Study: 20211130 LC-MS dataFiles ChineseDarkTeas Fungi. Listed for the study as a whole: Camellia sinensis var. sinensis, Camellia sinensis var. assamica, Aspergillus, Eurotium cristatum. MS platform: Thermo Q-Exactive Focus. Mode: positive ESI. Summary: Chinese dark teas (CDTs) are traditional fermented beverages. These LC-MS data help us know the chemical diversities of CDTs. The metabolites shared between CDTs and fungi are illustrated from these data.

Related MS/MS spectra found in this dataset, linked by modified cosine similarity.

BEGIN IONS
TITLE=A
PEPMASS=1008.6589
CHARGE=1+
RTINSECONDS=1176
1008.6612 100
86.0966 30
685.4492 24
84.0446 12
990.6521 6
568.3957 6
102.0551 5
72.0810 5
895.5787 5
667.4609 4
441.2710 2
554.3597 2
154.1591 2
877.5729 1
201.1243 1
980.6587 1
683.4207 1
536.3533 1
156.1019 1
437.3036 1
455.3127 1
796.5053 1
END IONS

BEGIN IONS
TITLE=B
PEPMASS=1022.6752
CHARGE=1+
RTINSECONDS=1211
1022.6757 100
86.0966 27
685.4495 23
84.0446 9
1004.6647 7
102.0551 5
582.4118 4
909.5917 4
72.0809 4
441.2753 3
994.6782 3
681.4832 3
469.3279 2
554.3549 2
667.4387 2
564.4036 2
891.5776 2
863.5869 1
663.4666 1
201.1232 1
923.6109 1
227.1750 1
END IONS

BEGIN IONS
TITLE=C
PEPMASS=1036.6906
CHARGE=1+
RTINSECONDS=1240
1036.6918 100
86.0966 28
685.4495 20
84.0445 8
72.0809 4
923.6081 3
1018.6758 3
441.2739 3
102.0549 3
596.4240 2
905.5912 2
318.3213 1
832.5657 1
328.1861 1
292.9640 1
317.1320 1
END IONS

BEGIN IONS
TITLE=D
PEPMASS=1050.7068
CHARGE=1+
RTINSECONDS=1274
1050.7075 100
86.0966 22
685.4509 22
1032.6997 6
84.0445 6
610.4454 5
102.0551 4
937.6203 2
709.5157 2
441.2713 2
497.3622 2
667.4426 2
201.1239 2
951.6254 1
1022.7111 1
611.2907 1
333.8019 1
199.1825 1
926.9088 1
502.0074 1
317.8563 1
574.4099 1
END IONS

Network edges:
B vs A: delta m/z 14.0163, +CH2
D vs B: delta m/z 28.0316, +C2H4
C vs B: delta m/z 14.0153, +CH2

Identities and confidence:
B: Peaks explained: 1004.6647 C52H90N7O12+, 909.5917 C46H81N6O12+, 582.4118 C31H56N3O7+, 86.0966 C5H12N+. Tentative: Surfactin B (C52H91N7O13, [M+H]+), CC(C)CCCCCCCCC1CC(=O)NC(CCC(=O)O)C(=O)NC(CC(C)C)C(=O)NC(CC(C)C)C(=O)NC(C(C)C)C(=O)NC(CC(=O)O)C(=O)NC(CC(C)C)C(=O)NC(CC(C)C)C(=O)O1, or a close isomer. The spectrum does not place double bonds or branches. Class: Organic acids and derivatives > Peptidomimetics.
A: B -CH2, so C51H89N7O13 as [M+H]+; structure inferred from the neighbour only. Likely change: one CH2 fewer (demethylated form or lower homolog).
D: Fragment formulas: 1032.6997 C54H94N7O12+, 709.5157 C43H69N2O6+, 201.1239 C9H17N2O3+, 102.0551 C4H8NO2+, 86.0966 C5H12N+, 84.0445 C4H6NO+. [M+H]+ of C54H95N7O13: Surfactin D, CC(C)CCCCCCCCCCC1CC(=O)NC(CCC(=O)O)C(=O)NC(CC(C)C)C(=O)NC(CC(C)C)C(=O)NC(C(C)C)C(=O)NC(CC(=O)O)C(=O)NC(CC(C)C)C(=O)NC(CC(C)C)C(=O)O1, or an isomer much like it. Class: Peptidomimetics. Estimated probability 0.96.
C: analog of B with +CH2: C53H93N7O13 as [M+H]+ (level 3). Suggests one more CH2 (methylated form or homolog).
